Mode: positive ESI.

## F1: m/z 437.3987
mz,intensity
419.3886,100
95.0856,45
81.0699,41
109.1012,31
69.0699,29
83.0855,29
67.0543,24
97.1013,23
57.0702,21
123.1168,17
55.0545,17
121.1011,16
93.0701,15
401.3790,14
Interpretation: Ion formula C28H53O3+; adduct and structure open. Class: Fatty Acyls. Observed at 9.9 min.
Peak formulas, by exact mass: 55.0545: C4H7+; 57.0702: C4H9+; 67.0543: C5H7+; 69.0699: C5H9+; 81.0699: C6H9+; 83.0855: C6H11+; 93.0701: C7H9+; 95.0856: C7H11+; 97.1013: C7H13+; 109.1012: C8H13+; 121.1011: C9H13+; 123.1168: C9H15+; 401.3790: C28H49O+; 419.3886: C28H51O2+

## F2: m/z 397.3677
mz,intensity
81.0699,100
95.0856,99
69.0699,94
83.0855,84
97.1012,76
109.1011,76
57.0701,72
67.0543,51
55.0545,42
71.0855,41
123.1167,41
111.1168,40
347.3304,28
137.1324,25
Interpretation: Ion formula C25H49O3+; adduct and structure open. Observed at 9.9 min.
Peak formulas, by exact mass: 55.0545: C4H7+; 57.0701: C4H9+; 67.0543: C5H7+; 69.0699: C5H9+; 71.0855: C5H11+; 81.0699: C6H9+; 83.0855: C6H11+; 95.0856: C7H11+; 97.1012: C7H13+; 109.1011: C8H13+; 111.1168: C8H15+; 123.1167: C9H15+; 137.1324: C10H17+; 347.3304: C24H43O+

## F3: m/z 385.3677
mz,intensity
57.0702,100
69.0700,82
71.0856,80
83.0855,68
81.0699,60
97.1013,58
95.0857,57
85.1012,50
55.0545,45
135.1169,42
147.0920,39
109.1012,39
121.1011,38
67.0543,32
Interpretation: Likely formula C24H48O3 ([M+H]+, ion C24H49O3+). Observed at 10.0 min.
Peak formulas, by exact mass: 55.0545: C4H7+; 57.0702: C4H9+; 67.0543: C5H7+; 69.0700: C5H9+; 71.0856: C5H11+; 81.0699: C6H9+; 83.0855: C6H11+; 85.1012: C6H13+; 95.0857: C7H11+; 97.1013: C7H13+; 109.1012: C8H13+; 121.1011: C9H13+; 135.1169: C10H15+

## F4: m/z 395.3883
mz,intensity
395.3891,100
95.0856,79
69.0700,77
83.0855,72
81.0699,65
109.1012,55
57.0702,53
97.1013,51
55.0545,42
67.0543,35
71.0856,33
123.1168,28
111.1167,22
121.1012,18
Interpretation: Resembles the [M+H]+ spectrum of FA 22:1 (m/z 339.3258); the precursor differs by +C4H8. So [M+H]+ of C26H50O2. Most simply C4H8 more (longer chain), position undetermined. Observed at 10.1 min.
Peak formulas, by exact mass: 55.0545: C4H7+; 57.0702: C4H9+; 67.0543: C5H7+; 69.0700: C5H9+; 71.0856: C5H11+; 81.0699: C6H9+; 83.0855: C6H11+; 95.0856: C7H11+; 97.1013: C7H13+; 109.1012: C8H13+; 111.1167: C8H15+; 121.1012: C9H13+; 123.1168: C9H15+; 395.3891: C26H51O2+ (precursor)

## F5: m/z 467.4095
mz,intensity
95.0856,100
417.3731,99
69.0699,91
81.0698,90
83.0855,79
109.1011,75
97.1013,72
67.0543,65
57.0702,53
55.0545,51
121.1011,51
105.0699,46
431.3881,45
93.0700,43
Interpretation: Level 3: related to MG 24:1, with +C2H2 (+26.0157 Da). Formula C29H54O4, [M+H]+. The scaffold is a hypothesis. Observed at 10.1 min.
Peak formulas, by exact mass: 55.0545: C4H7+; 57.0702: C4H9+; 67.0543: C5H7+; 69.0699: C5H9+; 81.0698: C6H9+; 83.0855: C6H11+; 93.0700: C7H9+; 95.0856: C7H11+; 97.1013: C7H13+; 105.0699: C8H9+; 109.1011: C8H13+; 121.1011: C9H13+

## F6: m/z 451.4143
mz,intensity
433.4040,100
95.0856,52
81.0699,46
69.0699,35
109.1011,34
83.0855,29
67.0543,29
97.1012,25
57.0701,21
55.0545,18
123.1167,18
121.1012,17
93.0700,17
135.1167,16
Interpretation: Ion formula C29H55O3+; adduct and structure open. Observed at 10.1 min.
Peak formulas, by exact mass: 55.0545: C4H7+; 57.0701: C4H9+; 67.0543: C5H7+; 69.0699: C5H9+; 81.0699: C6H9+; 83.0855: C6H11+; 93.0700: C7H9+; 95.0856: C7H11+; 97.1012: C7H13+; 109.1011: C8H13+; 121.1012: C9H13+; 123.1167: C9H15+; 135.1167: C10H15+; 433.4040: C29H53O2+

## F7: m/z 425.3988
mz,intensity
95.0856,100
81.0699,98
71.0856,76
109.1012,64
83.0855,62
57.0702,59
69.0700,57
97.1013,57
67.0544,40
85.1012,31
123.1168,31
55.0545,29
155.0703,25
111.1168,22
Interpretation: Likely formula C27H52O3 ([M+H]+, ion C27H53O3+). Observed at 10.2 min.
Peak formulas, by exact mass: 55.0545: C4H7+; 57.0702: C4H9+; 67.0544: C5H7+; 69.0700: C5H9+; 71.0856: C5H11+; 81.0699: C6H9+; 83.0855: C6H11+; 85.1012: C6H13+; 95.0856: C7H11+; 97.1013: C7H13+; 109.1012: C8H13+; 111.1168: C8H15+; 123.1168: C9H15+

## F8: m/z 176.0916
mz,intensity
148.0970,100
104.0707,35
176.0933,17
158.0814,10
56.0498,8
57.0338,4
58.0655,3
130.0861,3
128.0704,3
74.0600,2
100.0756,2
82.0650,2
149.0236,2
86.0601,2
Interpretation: Likely formula C7H13NO4 ([M+H]+, ion C7H14NO4+). Class: Carboxylic acids and derivatives. Observed at 10.2 min.
Chance of each structure for C7H13NO4 [M+H]+: O=C1OCCC1NCC(O)CO (in silico), p=6%; O=C1OCCC1NC(CO)CO (in silico), p=5%; 5,5-bis(hydroxymethyl)-3-methylmorpholin-2-one, CC1NC(CO)(CO)COC1=O, p=4%; something else, p=85%
Peak formulas, by exact mass: 56.0498: C3H6N+; 57.0338: C3H5O+; 104.0707: C4H10NO2+; 148.0970: C6H14NO3+; 158.0814: C7H12NO3+; 176.0933: C7H14NO4+ (precursor)

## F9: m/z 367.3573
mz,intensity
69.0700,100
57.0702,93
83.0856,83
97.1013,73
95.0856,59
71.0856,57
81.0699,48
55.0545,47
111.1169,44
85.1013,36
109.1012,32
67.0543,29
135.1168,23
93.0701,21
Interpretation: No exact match. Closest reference: 3-hydroxystearic acid, CCCCCCCCCCCCCCCC(O)CC(=O)O ([M+H-H2O]+ 283.2632), shifted by +84.0939 (+C6H12). That gives C24H47O2+. Suggests C6H12 more (longer chain). Observed at 10.3 min.
Peak formulas, by exact mass: 55.0545: C4H7+; 57.0702: C4H9+; 67.0543: C5H7+; 69.0700: C5H9+; 71.0856: C5H11+; 81.0699: C6H9+; 83.0856: C6H11+; 85.1013: C6H13+; 93.0701: C7H9+; 95.0856: C7H11+; 97.1013: C7H13+; 109.1012: C8H13+; 111.1169: C8H15+; 135.1168: C10H15+

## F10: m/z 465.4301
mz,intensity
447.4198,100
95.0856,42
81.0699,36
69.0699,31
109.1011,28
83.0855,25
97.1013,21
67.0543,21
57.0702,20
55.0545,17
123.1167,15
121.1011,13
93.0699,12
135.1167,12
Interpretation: Ion formula C30H57O3+; adduct and structure open. Class: Fatty Acyls. Observed at 10.3 min.
Peak formulas, by exact mass: 55.0545: C4H7+; 57.0702: C4H9+; 67.0543: C5H7+; 69.0699: C5H9+; 81.0699: C6H9+; 83.0855: C6H11+; 93.0699: C7H9+; 95.0856: C7H11+; 97.1013: C7H13+; 109.1011: C8H13+; 121.1011: C9H13+; 123.1167: C9H15+; 135.1167: C10H15+; 447.4198: C30H55O2+

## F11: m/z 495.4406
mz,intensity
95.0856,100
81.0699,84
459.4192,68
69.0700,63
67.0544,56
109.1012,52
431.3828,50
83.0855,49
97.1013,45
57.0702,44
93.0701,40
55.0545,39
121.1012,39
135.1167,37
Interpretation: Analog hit: MG 24:1 | [M+H]+ | delta +54.0470 | +C4H6. Likely C31H58O4, observed as [M+H]+. Treat the relationship as a lead only. Observed at 10.3 min.
Peak formulas, by exact mass: 55.0545: C4H7+; 57.0702: C4H9+; 67.0544: C5H7+; 69.0700: C5H9+; 81.0699: C6H9+; 83.0855: C6H11+; 93.0701: C7H9+; 95.0856: C7H11+; 97.1013: C7H13+; 109.1012: C8H13+; 121.1012: C9H13+; 135.1167: C10H15+

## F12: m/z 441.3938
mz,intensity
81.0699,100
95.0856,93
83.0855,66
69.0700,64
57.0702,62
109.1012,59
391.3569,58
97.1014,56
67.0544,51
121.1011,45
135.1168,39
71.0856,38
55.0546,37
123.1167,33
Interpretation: Likely formula C27H52O4 ([M+H]+, ion C27H53O4+). Class: Fatty Acyls. Observed at 10.3 min.
Peak formulas, by exact mass: 55.0546: C4H7+; 57.0702: C4H9+; 67.0544: C5H7+; 69.0700: C5H9+; 71.0856: C5H11+; 81.0699: C6H9+; 83.0855: C6H11+; 95.0856: C7H11+; 97.1014: C7H13+; 109.1012: C8H13+; 121.1011: C9H13+; 123.1167: C9H15+; 135.1168: C10H15+; 391.3569: C26H47O2+

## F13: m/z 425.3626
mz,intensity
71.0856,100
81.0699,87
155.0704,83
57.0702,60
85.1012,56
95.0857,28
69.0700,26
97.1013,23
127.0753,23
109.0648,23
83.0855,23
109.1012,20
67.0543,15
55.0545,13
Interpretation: Likely formula C26H48O4 ([M+H]+, ion C26H49O4+). Observed at 10.4 min.
Chance of each structure for C26H48O4 [M+H]+: DINCH, CC(C)CCCCCCOC(=O)C1CCCCC1C(=O)OCCCCCCC(C)C, p=26%; CC(C)CCCCCCCCCCCCCCCOC(=O)C1CCCCC1C(=O)O, p=10%; something else, p=64%
Peak formulas, by exact mass: 55.0545: C4H7+; 57.0702: C4H9+; 67.0543: C5H7+; 69.0700: C5H9+; 71.0856: C5H11+; 81.0699: C6H9+; 83.0855: C6H11+; 85.1012: C6H13+; 95.0857: C7H11+; 97.1013: C7H13+; 109.0648: C7H9O+; 109.1012: C8H13+; 127.0753: C7H11O2+; 155.0704: C8H11O3+

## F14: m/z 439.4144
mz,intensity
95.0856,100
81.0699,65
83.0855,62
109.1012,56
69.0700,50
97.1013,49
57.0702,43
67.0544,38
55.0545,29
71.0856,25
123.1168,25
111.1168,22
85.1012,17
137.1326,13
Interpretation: Likely formula C28H54O3 ([M+H]+, ion C28H55O3+). Class: Fatty Acyls. Observed at 10.4 min.
Peak formulas, by exact mass: 55.0545: C4H7+; 57.0702: C4H9+; 67.0544: C5H7+; 69.0700: C5H9+; 71.0856: C5H11+; 81.0699: C6H9+; 83.0855: C6H11+; 85.1012: C6H13+; 95.0856: C7H11+; 97.1013: C7H13+; 109.1012: C8H13+; 111.1168: C8H15+; 123.1168: C9H15+; 137.1326: C10H17+

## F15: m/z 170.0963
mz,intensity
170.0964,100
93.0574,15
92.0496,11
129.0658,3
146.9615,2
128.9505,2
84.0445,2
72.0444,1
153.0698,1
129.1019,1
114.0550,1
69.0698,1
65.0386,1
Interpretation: Ion formula C12H12N+; adduct and structure open. Class: Benzene and substituted derivatives. Observed at 10.5 min.
Peak formulas, by exact mass: 92.0496: C6H6N+; 93.0574: C6H7N+•; 153.0698: C12H9+; 170.0964: C12H12N+ (precursor)

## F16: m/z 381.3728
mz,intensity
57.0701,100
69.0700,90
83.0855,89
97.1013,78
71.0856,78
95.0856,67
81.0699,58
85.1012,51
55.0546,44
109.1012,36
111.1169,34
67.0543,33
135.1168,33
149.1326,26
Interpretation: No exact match. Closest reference: FA 22:1 ([M+H]+ 339.3258), shifted by +42.0470 (+C3H6). Likely C25H48O2, observed as [M+H]+. Likely change: C3H6 more (longer chain). Observed at 10.5 min.
Peak formulas, by exact mass: 55.0546: C4H7+; 57.0701: C4H9+; 67.0543: C5H7+; 69.0700: C5H9+; 71.0856: C5H11+; 81.0699: C6H9+; 83.0855: C6H11+; 85.1012: C6H13+; 95.0856: C7H11+; 97.1013: C7H13+; 109.1012: C8H13+; 111.1169: C8H15+; 135.1168: C10H15+; 149.1326: C11H17+

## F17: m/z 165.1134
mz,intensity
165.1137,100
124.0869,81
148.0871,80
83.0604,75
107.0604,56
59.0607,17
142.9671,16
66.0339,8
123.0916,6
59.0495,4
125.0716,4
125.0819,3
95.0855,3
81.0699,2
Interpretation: Ion formula C8H13N4+; adduct and structure open. Observed at 10.5 min.
Peak formulas, by exact mass: 59.0607: C2H7N2+; 66.0339: C4H4N+; 83.0604: C4H7N2+; 107.0604: C6H7N2+; 123.0916: C7H11N2+; 124.0869: C6H10N3+; 125.0819: C5H9N4+; 148.0871: C8H10N3+; 165.1137: C8H13N4+ (precursor)

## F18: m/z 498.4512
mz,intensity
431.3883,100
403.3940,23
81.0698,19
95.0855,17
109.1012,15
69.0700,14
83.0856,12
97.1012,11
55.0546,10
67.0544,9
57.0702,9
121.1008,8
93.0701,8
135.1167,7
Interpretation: Ion formula C30H60NO4+; adduct and structure open. Observed at 10.6 min.
Peak formulas, by exact mass: 55.0546: C4H7+; 57.0702: C4H9+; 67.0544: C5H7+; 69.0700: C5H9+; 81.0698: C6H9+; 83.0856: C6H11+; 93.0701: C7H9+; 95.0855: C7H11+; 97.1012: C7H13+; 109.1012: C8H13+; 121.1008: C9H13+; 135.1167: C10H15+; 403.3940: C28H51O+; 431.3883: C29H51O2+

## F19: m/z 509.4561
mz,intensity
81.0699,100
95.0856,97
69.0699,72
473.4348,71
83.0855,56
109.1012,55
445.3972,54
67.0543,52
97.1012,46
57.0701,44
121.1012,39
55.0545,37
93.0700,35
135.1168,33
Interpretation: Ion formula C32H61O4+; adduct and structure open. Class: Fatty Acyls. Observed at 10.6 min.
Peak formulas, by exact mass: 55.0545: C4H7+; 57.0701: C4H9+; 67.0543: C5H7+; 69.0699: C5H9+; 81.0699: C6H9+; 83.0855: C6H11+; 93.0700: C7H9+; 95.0856: C7H11+; 97.1012: C7H13+; 109.1012: C8H13+; 121.1012: C9H13+; 135.1168: C10H15+; 473.4348: C32H57O2+

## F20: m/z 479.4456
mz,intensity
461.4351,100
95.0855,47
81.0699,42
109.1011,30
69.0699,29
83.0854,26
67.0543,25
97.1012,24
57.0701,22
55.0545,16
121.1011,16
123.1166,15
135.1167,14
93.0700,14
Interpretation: Ion formula C31H59O3+; adduct and structure open. Observed at 10.7 min.
Peak formulas, by exact mass: 55.0545: C4H7+; 57.0701: C4H9+; 67.0543: C5H7+; 69.0699: C5H9+; 81.0699: C6H9+; 83.0854: C6H11+; 93.0700: C7H9+; 95.0855: C7H11+; 97.1012: C7H13+; 109.1011: C8H13+; 121.1011: C9H13+; 123.1166: C9H15+; 135.1167: C10H15+; 461.4351: C31H57O2+

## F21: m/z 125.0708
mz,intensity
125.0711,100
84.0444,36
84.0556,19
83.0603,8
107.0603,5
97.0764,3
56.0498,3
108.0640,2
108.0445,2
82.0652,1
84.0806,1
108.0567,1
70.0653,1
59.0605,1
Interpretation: Ion formula C6H9N2O+; adduct and structure open. Class: Diazines. Observed at 10.8 min.
Peak formulas, by exact mass: 56.0498: C3H6N+; 83.0603: C4H7N2+; 84.0444: C4H6NO+; 97.0764: C5H9N2+; 107.0603: C6H7N2+; 108.0445: C6H6NO+; 125.0711: C6H9N2O+ (precursor)

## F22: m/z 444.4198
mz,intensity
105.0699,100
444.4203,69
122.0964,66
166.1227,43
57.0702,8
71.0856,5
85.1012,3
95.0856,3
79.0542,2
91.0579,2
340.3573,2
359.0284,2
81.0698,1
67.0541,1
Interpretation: Likely formula C30H53NO ([M+H]+, ion C30H54NO+). Class: Fatty Acyls. Observed at 10.8 min.
Peak formulas, by exact mass: 57.0702: C4H9+; 71.0856: C5H11+; 105.0699: C8H9+; 122.0964: C8H12N+; 166.1227: C10H16NO+; 444.4203: C30H54NO+ (precursor)

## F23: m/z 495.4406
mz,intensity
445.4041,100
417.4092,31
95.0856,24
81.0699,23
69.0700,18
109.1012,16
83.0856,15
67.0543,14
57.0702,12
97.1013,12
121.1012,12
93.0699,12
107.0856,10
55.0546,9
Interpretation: Ion formula C31H59O4+; adduct and structure open. Observed at 10.8 min.
Peak formulas, by exact mass: 55.0546: C4H7+; 57.0702: C4H9+; 67.0543: C5H7+; 69.0700: C5H9+; 81.0699: C6H9+; 83.0856: C6H11+; 93.0699: C7H9+; 95.0856: C7H11+; 97.1013: C7H13+; 107.0856: C8H11+; 109.1012: C8H13+; 121.1012: C9H13+; 417.4092: C29H53O+; 445.4041: C30H53O2+

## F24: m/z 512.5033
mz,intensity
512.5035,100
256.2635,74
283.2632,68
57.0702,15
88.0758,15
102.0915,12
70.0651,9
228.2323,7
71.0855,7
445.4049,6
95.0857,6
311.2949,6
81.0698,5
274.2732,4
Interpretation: Ion formula C32H66NO3+; adduct and structure open. Observed at 10.9 min.
Peak formulas, by exact mass: 57.0702: C4H9+; 70.0651: C4H8N+; 71.0855: C5H11+; 81.0698: C6H9+; 88.0758: C4H10NO+; 95.0857: C7H11+; 102.0915: C5H12NO+; 228.2323: C14H30NO+; 256.2635: C16H34NO+; 274.2732: C16H36NO2+; 283.2632: C18H35O2+; 311.2949: C20H39O2+; 512.5035: C32H66NO3+ (precursor)

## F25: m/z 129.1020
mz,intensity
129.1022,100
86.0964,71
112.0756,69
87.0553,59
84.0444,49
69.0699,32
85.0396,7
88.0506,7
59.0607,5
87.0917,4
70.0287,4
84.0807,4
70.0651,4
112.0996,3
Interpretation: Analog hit: C3 1 N-Acyl Cadaverine | C=CC(=O)NCCCCCN | [M+H]+ | delta -28.0313 | -C2H4. Ion C6H13N2O+, neutral C6H12N2O. Treat the relationship as a lead only. Observed at 10.9 min.
Peak formulas, by exact mass: 69.0699: C5H9+; 70.0651: C4H8N+; 84.0444: C4H6NO+; 84.0807: C5H10N+; 86.0964: C5H12N+; 112.0756: C6H10NO+; 129.1022: C6H13N2O+ (precursor)

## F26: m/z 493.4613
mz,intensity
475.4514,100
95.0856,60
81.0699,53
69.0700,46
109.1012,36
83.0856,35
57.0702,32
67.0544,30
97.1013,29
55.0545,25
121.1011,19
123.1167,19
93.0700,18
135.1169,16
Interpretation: Best ion formula, uncertain: C32H61O3+. Observed at 10.9 min.
Peak formulas, by exact mass: 55.0545: C4H7+; 57.0702: C4H9+; 67.0544: C5H7+; 69.0700: C5H9+; 81.0699: C6H9+; 83.0856: C6H11+; 93.0700: C7H9+; 95.0856: C7H11+; 97.1013: C7H13+; 109.1012: C8H13+; 121.1011: C9H13+; 123.1167: C9H15+; 135.1169: C10H15+; 475.4514: C32H59O2+

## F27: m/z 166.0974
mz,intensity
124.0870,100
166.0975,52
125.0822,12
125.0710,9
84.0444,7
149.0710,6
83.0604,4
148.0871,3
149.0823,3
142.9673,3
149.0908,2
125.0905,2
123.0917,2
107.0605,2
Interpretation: Ion formula C8H12N3O+; adduct and structure open. Observed at 10.9 min.
Peak formulas, by exact mass: 83.0604: C4H7N2+; 84.0444: C4H6NO+; 124.0870: C6H10N3+; 125.0710: C6H9N2O+; 149.0710: C8H9N2O+; 166.0975: C8H12N3O+ (precursor)

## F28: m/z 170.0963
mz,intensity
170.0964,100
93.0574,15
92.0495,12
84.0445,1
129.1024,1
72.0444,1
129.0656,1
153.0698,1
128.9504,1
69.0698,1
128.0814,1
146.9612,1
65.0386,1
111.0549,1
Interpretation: Ion formula C12H12N+; adduct and structure open. Observed at 11.0 min.
Peak formulas, by exact mass: 92.0495: C6H6N+; 93.0574: C6H7N+•; 153.0698: C12H9+; 170.0964: C12H12N+ (precursor)

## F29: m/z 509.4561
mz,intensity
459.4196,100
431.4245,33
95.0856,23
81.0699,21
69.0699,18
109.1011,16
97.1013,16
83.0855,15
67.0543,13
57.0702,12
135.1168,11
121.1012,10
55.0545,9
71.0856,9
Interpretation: Ion formula C32H61O4+; adduct and structure open. Class: Fatty Acyls. Observed at 11.0 min.
Peak formulas, by exact mass: 55.0545: C4H7+; 57.0702: C4H9+; 67.0543: C5H7+; 69.0699: C5H9+; 71.0856: C5H11+; 81.0699: C6H9+; 83.0855: C6H11+; 95.0856: C7H11+; 97.1013: C7H13+; 109.1011: C8H13+; 121.1012: C9H13+; 135.1168: C10H15+; 431.4245: C30H55O+; 459.4196: C31H55O2+

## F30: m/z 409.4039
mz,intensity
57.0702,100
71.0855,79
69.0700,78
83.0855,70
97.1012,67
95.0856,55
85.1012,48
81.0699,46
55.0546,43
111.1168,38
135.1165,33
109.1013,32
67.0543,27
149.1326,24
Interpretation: Likely formula C27H52O2 ([M+H]+, ion C27H53O2+). Observed at 11.1 min.
Peak formulas, by exact mass: 55.0546: C4H7+; 57.0702: C4H9+; 67.0543: C5H7+; 69.0700: C5H9+; 71.0855: C5H11+; 81.0699: C6H9+; 83.0855: C6H11+; 85.1012: C6H13+; 95.0856: C7H11+; 97.1012: C7H13+; 109.1013: C8H13+; 111.1168: C8H15+; 135.1165: C10H15+; 149.1326: C11H17+

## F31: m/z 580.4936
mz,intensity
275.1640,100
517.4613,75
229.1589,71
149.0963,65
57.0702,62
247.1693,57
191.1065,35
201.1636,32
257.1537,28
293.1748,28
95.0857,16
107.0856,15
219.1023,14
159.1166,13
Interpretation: Ion formula C35H66NO5+; adduct and structure open. Observed at 11.1 min.
Peak formulas, by exact mass: 57.0702: C4H9+; 95.0857: C7H11+; 107.0856: C8H11+; 149.0963: C10H13O+; 159.1166: C12H15+; 191.1065: C12H15O2+; 201.1636: C15H21+; 219.1023: C13H15O3+; 229.1589: C16H21O+; 247.1693: C16H23O2+; 257.1537: C17H21O2+; 275.1640: C17H23O3+; 293.1748: C17H25O4+; 517.4613: C34H61O3+

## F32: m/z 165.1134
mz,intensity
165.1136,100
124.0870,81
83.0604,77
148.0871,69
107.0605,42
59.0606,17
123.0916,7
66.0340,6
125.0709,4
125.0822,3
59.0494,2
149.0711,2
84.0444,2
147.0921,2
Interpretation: Ion formula C8H13N4+; adduct and structure open. Observed at 11.3 min.
Peak formulas, by exact mass: 59.0606: C2H7N2+; 66.0340: C4H4N+; 83.0604: C4H7N2+; 107.0605: C6H7N2+; 123.0916: C7H11N2+; 124.0870: C6H10N3+; 148.0871: C8H10N3+; 165.1136: C8H13N4+ (precursor)

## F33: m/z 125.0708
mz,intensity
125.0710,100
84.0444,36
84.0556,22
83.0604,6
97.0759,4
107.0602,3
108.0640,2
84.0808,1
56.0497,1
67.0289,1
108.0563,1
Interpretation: Ion formula C6H9N2O+; adduct and structure open. Class: Diazines. Observed at 11.4 min.
Peak formulas, by exact mass: 83.0604: C4H7N2+; 84.0444: C4H6NO+; 97.0759: C5H9N2+; 107.0602: C6H7N2+; 125.0710: C6H9N2O+ (precursor)

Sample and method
Source: Ruegeria arenilitoris
Acquired on: Q Exactive Plus
Preparation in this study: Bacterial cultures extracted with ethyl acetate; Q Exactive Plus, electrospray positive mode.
Sample metadata: material: bacterial culture extract from marine coral isolate; method: Q Exactive Plus, positive ESI; extract: ethyl acetate
Dataset: 18 Bacterial Strains 03092020
Repository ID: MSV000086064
